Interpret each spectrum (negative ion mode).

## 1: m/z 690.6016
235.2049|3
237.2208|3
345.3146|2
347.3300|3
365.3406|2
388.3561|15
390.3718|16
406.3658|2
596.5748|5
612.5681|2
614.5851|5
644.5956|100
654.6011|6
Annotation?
Composition C43H80NO5-; not identified further. Observed at 9.3 min. Collision energy 35.
Peaks: 644.5956 C42H78NO3- (CH2O2 lost); 614.5851 C41H76NO2- (C2H4O3 lost); 596.5748 C41H74NO- (C2H6O4 lost); 390.3718 C26H48NO-; 388.3561 C26H46NO-

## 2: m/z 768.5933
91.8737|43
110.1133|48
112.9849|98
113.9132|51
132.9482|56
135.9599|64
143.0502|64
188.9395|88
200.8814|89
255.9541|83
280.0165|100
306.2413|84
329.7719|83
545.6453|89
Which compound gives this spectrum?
Unknown. Observed at 9.4 min. Collision energy 35.

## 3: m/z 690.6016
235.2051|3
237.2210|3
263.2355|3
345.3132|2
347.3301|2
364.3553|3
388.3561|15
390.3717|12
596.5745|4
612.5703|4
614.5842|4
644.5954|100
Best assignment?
Composition C43H80NO5-; not identified further. Observed at 9.4 min. Collision energy 35.
Peaks: 644.5954 C42H78NO3- (CH2O2 lost); 614.5842 C41H76NO2- (C2H4O3 lost); 612.5703 C41H74NO2- (C2H6O3 lost); 390.3717 C26H48NO-; 388.3561 C26H46NO-

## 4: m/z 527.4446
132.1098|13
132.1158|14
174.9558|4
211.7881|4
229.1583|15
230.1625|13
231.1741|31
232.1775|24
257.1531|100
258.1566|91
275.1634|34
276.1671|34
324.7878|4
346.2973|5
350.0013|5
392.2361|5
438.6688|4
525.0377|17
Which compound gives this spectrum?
Likely formula C35H60O3 ([M-H]-, ion C35H59O3-). Observed at 9.4 min. Collision energy 35.
Structure candidates for C35H60O3 [M-H]-, most likely first: CCCCCCCCCCCCCCCCCCOC(=O)C=Cc1cc(C(C)(C)C)c(O)c(C(C)(C)C)c1, p=43%; octadecyl 2-(3,5-ditert-butyl-2-hydroxyphenyl)prop-2-enoate, C=C(C(=O)OCCCCCCCCCCCCCCCCCC)c1cc(C(C)(C)C)cc(C(C)(C)C)c1O, p=5%; something else, p=52%
Peaks: 275.1634 C17H23O3-; 257.1531 C17H21O2-; 231.1741 C16H23O-; 229.1583 C16H21O-

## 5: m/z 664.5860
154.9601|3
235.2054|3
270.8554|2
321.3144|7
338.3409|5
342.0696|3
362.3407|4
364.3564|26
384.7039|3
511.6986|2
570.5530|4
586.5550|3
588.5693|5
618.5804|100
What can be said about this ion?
Composition C41H78NO5-; not identified further. Class: Fatty Acyls. Observed at 9.4 min. Collision energy 35.
Peaks: 618.5804 C40H76NO3- (CH2O2 lost); 588.5693 C39H74NO2- (C2H4O3 lost); 364.3564 C24H46NO-; 362.3407 C24H44NO-; 338.3409 C22H44NO-; 321.3144 C22H41O-

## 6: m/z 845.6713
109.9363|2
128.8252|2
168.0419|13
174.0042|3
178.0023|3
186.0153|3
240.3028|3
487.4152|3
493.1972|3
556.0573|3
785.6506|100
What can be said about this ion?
SM 41:1;O2, C46H93N2O6P, [M+HCOO]-; sphingomyelin by its class-specific fragments. Observed at 9.4 min. Collision energy 35.
Peaks: 785.6506 C45H90N2O6P- (C2H4O2 lost); 168.0419 C4H11NO4P-

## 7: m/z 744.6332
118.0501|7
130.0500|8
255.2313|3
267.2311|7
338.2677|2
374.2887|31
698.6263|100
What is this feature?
Composition C43H86NO8-; not identified further. Class: Sphingolipids. Observed at 9.5 min. Collision energy 35.
Peaks: 698.6263 C42H84NO6- (CH2O2 lost); 374.2887 C20H40NO5-; 267.2311 C17H31O2-; 130.0500 C5H8NO3-; 118.0501 C4H8NO3-

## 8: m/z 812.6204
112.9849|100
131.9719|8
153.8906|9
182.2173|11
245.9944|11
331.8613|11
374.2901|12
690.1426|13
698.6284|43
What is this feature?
Composition C44H87NNaO10-; not identified further. Another ion of the same compound would help confirm this. Observed at 9.5 min. Collision energy 35.
Peaks: 698.6284 C42H84NO6-; 374.2901 C20H40NO5-; 112.9849 C2H2NaO4-

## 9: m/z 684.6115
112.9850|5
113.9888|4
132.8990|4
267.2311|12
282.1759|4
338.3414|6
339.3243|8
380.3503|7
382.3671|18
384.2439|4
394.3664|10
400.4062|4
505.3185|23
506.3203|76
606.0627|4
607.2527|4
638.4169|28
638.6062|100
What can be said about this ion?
Composition C41H82NO6-; not identified further. Class: Sphingolipids. Observed at 9.5 min. Collision energy 35.
Peaks: 638.6062 C40H80NO4- (CH2O2 lost); 394.3664 C25H48NO2-; 382.3671 C24H48NO2-; 380.3503 C24H46NO2-; 339.3243 C22H43O2-; 338.3414 C22H44NO-; 267.2311 C17H31O2-

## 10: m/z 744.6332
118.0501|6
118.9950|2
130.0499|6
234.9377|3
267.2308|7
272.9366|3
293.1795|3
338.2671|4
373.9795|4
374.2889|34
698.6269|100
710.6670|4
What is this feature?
Composition C43H86NO8-; not identified further. Class: Sphingolipids. Observed at 9.5 min. Collision energy 35.
Peaks: 698.6269 C42H84NO6- (CH2O2 lost); 374.2889 C20H40NO5-; 267.2308 C17H31O2-; 130.0499 C5H8NO3-; 118.0501 C4H8NO3-

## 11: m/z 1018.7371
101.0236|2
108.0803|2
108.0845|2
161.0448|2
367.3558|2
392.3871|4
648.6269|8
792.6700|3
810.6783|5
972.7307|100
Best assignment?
Composition C55H104NO15-; not identified further. Class: Sphingolipids. Observed at 9.6 min. Collision energy 35.
Peaks: 972.7307 C54H102NO13- (CH2O2 lost); 810.6783 C48H92NO8-; 648.6269 C42H82NO3-; 392.3871 C26H50NO-

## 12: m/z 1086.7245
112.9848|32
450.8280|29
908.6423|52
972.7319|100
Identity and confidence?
Composition C56H105NNaO17-; not identified further. Another ion of the same compound would help confirm this. Observed at 9.6 min. Collision energy 35.
Peaks: 908.6423 C49H91NNaO12-; 112.9848 C2H2NaO4-

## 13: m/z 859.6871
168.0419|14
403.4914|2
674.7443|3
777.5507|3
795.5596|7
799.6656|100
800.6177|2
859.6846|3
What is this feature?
sphingomyelin; SM 42:1;O2; C47H95N2O6P; [M+HCOO]-. Observed at 9.6 min. Collision energy 35.
Peaks: 859.6846 precursor; 799.6656 C46H92N2O6P- (C2H4O2 lost); 168.0419 C4H11NO4P-

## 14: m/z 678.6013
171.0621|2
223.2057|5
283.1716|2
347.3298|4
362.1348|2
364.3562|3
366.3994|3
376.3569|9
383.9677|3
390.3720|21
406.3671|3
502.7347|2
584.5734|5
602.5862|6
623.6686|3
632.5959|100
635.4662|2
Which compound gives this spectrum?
Composition C42H80NO5-; not identified further. Class: Sphingolipids. Observed at 9.6 min. Collision energy 35.
Peaks: 632.5959 C41H78NO3- (CH2O2 lost); 602.5862 C40H76NO2- (C2H4O3 lost); 584.5734 C40H74NO- (C2H6O4 lost); 390.3720 C26H48NO-; 376.3569 C25H46NO-; 223.2057 C15H27O-

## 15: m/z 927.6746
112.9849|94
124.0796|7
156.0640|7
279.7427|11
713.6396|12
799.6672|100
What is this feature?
Composition C49H97N2NaO10P-; not identified further. Another ion of the same compound would help confirm this. Observed at 9.6 min. Collision energy 35.
Peaks: 156.0640 C5H11NNaO3-; 112.9849 C2H2NaO4-

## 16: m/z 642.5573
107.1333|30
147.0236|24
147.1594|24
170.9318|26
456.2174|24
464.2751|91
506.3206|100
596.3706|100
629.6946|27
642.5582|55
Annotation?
Unassigned. Observed at 9.6 min. Collision energy 35.

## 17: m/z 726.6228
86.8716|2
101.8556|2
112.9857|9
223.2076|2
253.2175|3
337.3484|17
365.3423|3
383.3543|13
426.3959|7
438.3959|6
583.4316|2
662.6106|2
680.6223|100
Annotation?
Composition C43H84NO7-; not identified further. Class: Sphingolipids. Observed at 9.6 min. Collision energy 35.
Peaks: 680.6223 C42H82NO5- (CH2O2 lost); 438.3959 C27H52NO3-; 426.3959 C26H52NO3-; 337.3484 C23H45O-

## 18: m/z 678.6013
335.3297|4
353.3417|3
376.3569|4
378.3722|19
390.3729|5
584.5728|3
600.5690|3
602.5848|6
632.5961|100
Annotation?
Composition C42H80NO5-; not identified further. Observed at 9.6 min. Collision energy 35.
Peaks: 632.5961 C41H78NO3- (CH2O2 lost); 602.5848 C40H76NO2- (C2H4O3 lost); 390.3729 C26H48NO-; 378.3722 C25H48NO-

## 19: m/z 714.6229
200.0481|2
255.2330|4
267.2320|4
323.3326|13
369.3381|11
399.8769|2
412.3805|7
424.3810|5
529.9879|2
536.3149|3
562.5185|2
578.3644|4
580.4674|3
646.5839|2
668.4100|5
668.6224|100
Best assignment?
Likely formula C41H83NO5 ([M+HCOO]-, ion C42H84NO7-). Class: Sphingolipids. Observed at 9.7 min. Collision energy 35.
Peaks: 668.6224 C41H82NO5- (CH2O2 lost); 424.3810 C26H50NO3-; 412.3805 C25H50NO3-; 369.3381 C23H45O3-; 323.3326 C22H43O-

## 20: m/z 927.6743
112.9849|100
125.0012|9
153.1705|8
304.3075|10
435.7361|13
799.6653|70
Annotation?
Composition C49H97N2NaO10P-; not identified further. Another ion of the same compound would help confirm this. Observed at 9.7 min. Collision energy 35.
Peaks: 112.9849 C2H2NaO4-

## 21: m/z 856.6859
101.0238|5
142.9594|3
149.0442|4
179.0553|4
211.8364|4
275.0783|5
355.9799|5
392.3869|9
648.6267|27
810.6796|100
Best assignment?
Composition C49H94NO10-; not identified further. Class: Sphingolipids. Observed at 9.8 min. Collision energy 35.
Peaks: 810.6796 C48H92NO8- (CH2O2 lost); 648.6267 C42H82NO3-; 392.3869 C26H50NO-; 179.0553 C6H11O6-; 149.0442 C5H9O5-; 101.0238 C4H5O3-

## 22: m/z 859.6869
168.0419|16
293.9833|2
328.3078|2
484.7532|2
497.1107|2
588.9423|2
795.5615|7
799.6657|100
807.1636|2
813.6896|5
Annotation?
Level 3: SM 42:1;O2 | C47H95N2O6P | [M+HCOO]-. Observed at 9.8 min. Collision energy 35.
Peaks: 799.6657 C46H92N2O6P- (C2H4O2 lost); 168.0419 C4H11NO4P-

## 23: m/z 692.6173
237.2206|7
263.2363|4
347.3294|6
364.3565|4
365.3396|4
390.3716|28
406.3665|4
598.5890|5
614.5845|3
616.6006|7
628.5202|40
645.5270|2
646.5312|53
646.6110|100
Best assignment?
Composition C43H82NO5-; not identified further. Class: Sphingolipids. Observed at 9.8 min. Collision energy 35.
Peaks: 646.6110 C42H80NO3- (CH2O2 lost); 616.6006 C41H78NO2- (C2H4O3 lost); 598.5890 C41H76NO- (C2H6O4 lost); 390.3716 C26H48NO-; 365.3396 C24H45O2-; 347.3294 C24H43O-; 237.2206 C16H29O-

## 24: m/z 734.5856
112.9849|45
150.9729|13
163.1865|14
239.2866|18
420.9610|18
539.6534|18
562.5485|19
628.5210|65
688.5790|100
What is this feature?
Composition C42H81NNaO7-; not identified further. Another ion of the same compound would help confirm this. Observed at 9.8 min. Collision energy 35.
Peaks: 688.5790 C41H79NNaO5- (CH2O2 lost); 628.5210 C38H71NNaO4-; 562.5485 C35H73NNaO2-; 112.9849 C2H2NaO4-

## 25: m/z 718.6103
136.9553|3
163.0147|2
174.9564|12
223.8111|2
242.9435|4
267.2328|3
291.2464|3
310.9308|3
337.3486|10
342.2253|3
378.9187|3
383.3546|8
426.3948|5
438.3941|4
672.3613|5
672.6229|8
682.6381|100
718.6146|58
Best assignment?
Likely formula C42H85NO5 ([M+Cl]-, ion C42H85ClNO5-). Class: Sphingolipids. Observed at 9.9 min. Collision energy 35.
Peaks: 718.6146 precursor; 682.6381 C42H84NO5- (HCl lost); 426.3948 C26H52NO3-; 337.3486 C23H45O-

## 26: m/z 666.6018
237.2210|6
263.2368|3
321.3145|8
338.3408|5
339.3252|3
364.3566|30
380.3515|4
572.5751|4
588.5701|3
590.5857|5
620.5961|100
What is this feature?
Composition C41H80NO5-; not identified further. Class: Sphingolipids. Observed at 9.9 min. Collision energy 35.
Peaks: 620.5961 C40H78NO3- (CH2O2 lost); 590.5857 C39H76NO2- (C2H4O3 lost); 364.3566 C24H46NO-; 338.3408 C22H44NO-; 321.3145 C22H41O-; 237.2210 C16H29O-

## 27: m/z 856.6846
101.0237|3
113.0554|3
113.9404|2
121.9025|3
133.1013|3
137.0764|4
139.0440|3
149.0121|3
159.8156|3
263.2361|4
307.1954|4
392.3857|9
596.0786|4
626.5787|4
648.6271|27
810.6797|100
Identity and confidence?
Composition C49H94NO10-; not identified further. Class: Sphingolipids. Observed at 9.9 min. Collision energy 35.
Peaks: 810.6797 C48H92NO8- (CH2O2 lost); 648.6271 C42H82NO3-; 392.3857 C26H50NO-; 263.2361 C18H31O-

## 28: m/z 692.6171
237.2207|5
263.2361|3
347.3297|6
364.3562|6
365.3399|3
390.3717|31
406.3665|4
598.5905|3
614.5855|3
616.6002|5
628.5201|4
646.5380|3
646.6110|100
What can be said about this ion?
Composition C43H82NO5-; not identified further. Class: Sphingolipids. Observed at 9.9 min. Collision energy 35.
Peaks: 646.6110 C42H80NO3- (CH2O2 lost); 616.6002 C41H78NO2- (C2H4O3 lost); 406.3665 C26H48NO2-; 390.3717 C26H48NO-; 364.3562 C24H46NO-; 347.3297 C24H43O-; 237.2207 C16H29O-

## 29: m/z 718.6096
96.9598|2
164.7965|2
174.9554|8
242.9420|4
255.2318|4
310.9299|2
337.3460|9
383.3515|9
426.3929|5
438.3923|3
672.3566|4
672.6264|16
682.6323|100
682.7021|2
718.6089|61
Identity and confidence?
Likely formula C42H85NO5 ([M+Cl]-, ion C42H85ClNO5-). Class: Sphingolipids. Observed at 9.9 min. Collision energy 35.
Peaks: 718.6089 precursor; 682.6323 C42H84NO5- (HCl lost); 426.3929 C26H52NO3-; 383.3515 C24H47O3-; 337.3460 C23H45O-; 255.2318 C16H31O2-

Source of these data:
Species: Homo sapiens
Acquired on: Obitrap ID-X Tribrid
Sample metadata: clinical group: deceased body donor; time: 790 days post-mortem; decomposition stage: Skeletonised; method: HILIC, negative ESI, metabolomics; material: tibial bone
Study: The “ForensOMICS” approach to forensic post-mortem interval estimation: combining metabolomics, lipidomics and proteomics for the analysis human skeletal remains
